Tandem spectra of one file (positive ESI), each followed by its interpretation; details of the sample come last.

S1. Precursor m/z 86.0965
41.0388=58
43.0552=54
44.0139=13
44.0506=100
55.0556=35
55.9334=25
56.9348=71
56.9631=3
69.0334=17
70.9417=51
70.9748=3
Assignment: Likely formula C5H11N ([M+H]+, ion C5H12N+).
Structure candidates for C5H11N [M+H]+, most likely first: 1-methylpyrrolidine, CN1CCCC1 41%; other 59%
Peak formulas, by exact mass: 44.0506 C2H6N+ (loss of C3H6); 43.0552 C3H7+ (loss of C2H5N); 41.0388 C3H5+ (loss of C2H7N)

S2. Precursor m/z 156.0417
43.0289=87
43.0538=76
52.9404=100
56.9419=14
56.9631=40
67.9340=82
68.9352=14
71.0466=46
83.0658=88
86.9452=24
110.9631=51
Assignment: Unassigned.

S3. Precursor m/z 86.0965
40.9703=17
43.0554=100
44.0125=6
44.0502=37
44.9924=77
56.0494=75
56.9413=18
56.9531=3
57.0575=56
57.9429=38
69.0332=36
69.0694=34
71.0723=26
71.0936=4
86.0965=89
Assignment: Likely formula C5H11N ([M+H]+, ion C5H12N+). Likely class: Organonitrogen compounds.
Structure candidates for C5H11N [M+H]+, most likely first: Piperidine, C1CCNCC1 10%; pentan-2-imine, CCCC(C)=N 5%; 1-propylaziridine, CCCN1CC1 5%; other 80%
Peak formulas, by exact mass: 86.0965 precursor; 69.0694 C5H9+ (loss of NH3); 56.0494 C3H6N+ (loss of C2H6); 44.0502 C2H6N+ (loss of C3H6); 43.0554 C3H7+ (loss of C2H5N)

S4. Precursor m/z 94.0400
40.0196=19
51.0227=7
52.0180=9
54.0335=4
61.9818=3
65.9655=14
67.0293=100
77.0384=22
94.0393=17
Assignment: Likely formula C4H3N3 ([M+H]+, ion C4H4N3+).
Structure candidates for C4H3N3 [M+H]+, most likely first: 2-(aminomethylidene)propanedinitrile, N#CC(C#N)=CN 8%; 1H-imidazole-5-carbonitrile, N#Cc1cnc[nH]1 6%; other 86%
Peak formulas, by exact mass: 94.0393 precursor; 67.0293 C3H3N2+ (loss of HCN); 54.0335 C3H4N+ (loss of CN2); 52.0180 C3H2N+ (loss of CH2N2)

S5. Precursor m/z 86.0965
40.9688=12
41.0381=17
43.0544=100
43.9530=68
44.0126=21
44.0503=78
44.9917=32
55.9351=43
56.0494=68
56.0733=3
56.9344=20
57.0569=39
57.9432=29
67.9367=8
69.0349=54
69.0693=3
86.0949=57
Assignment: Likely formula C5H11N ([M+H]+, ion C5H12N+). Likely class: Organonitrogen compounds.
Structure candidates for C5H11N [M+H]+, most likely first: Piperidine, C1CCNCC1 10%; pentan-2-imine, CCCC(C)=N 5%; 1-propylaziridine, CCCN1CC1 5%; other 80%
Peak formulas, by exact mass: 56.0494 C3H6N+ (loss of C2H6); 44.0503 C2H6N+ (loss of C3H6); 43.0544 C3H7+ (loss of C2H5N); 41.0381 C3H5+ (loss of C2H7N)

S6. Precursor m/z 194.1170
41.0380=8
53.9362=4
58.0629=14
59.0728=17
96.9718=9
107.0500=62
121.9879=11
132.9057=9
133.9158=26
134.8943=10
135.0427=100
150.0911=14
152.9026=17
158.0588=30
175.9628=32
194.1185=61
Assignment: Likely formula C11H15NO2 ([M+H]+, ion C11H16NO2+).
Peak formulas, by exact mass: 194.1185 precursor; 150.0911 C9H12NO+ (loss of C2H4O); 135.0427 C8H7O2+ (loss of C3H9N); 107.0500 C7H7O+ (loss of C4H9NO); 41.0380 C3H5+

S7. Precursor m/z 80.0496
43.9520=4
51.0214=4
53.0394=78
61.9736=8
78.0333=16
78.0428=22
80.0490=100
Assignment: The ion is C5H6N+.
Peak formulas, by exact mass: 53.0394 C4H5+ (loss of HCN)

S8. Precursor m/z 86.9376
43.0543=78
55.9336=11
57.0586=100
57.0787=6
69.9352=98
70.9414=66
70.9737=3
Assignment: Not annotated.

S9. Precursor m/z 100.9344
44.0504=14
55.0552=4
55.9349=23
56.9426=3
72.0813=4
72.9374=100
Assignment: No annotation.

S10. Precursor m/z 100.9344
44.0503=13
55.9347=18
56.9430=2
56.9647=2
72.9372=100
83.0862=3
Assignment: Not annotated.

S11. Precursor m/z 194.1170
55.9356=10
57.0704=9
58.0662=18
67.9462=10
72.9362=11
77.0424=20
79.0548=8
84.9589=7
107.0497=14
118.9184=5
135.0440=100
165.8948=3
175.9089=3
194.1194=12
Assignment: The ion is C11H16NO2+.
Peak formulas, by exact mass: 194.1194 precursor; 135.0440 C8H7O2+ (loss of C3H9N); 107.0497 C7H7O+ (loss of C4H9NO); 79.0548 C6H7+; 58.0662 C3H8N+; 57.0704 C4H9+

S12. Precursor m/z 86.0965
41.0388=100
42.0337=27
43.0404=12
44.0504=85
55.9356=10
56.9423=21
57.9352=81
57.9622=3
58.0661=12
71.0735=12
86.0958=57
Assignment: Likely formula C5H11N ([M+H]+, ion C5H12N+).
Peak formulas, by exact mass: 86.0958 precursor; 58.0661 C3H8N+ (loss of C2H4); 44.0504 C2H6N+ (loss of C3H6); 42.0337 C2H4N+ (loss of C3H8); 41.0388 C3H5+ (loss of C2H7N)

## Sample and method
Organism: Homo sapiens
Acquired on: 6545 Q-TOF LC/MS
Study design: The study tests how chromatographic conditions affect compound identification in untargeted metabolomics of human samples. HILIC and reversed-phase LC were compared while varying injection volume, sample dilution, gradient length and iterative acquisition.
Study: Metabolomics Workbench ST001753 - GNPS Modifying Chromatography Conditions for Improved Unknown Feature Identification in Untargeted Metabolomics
Keywords: GNPS
Repository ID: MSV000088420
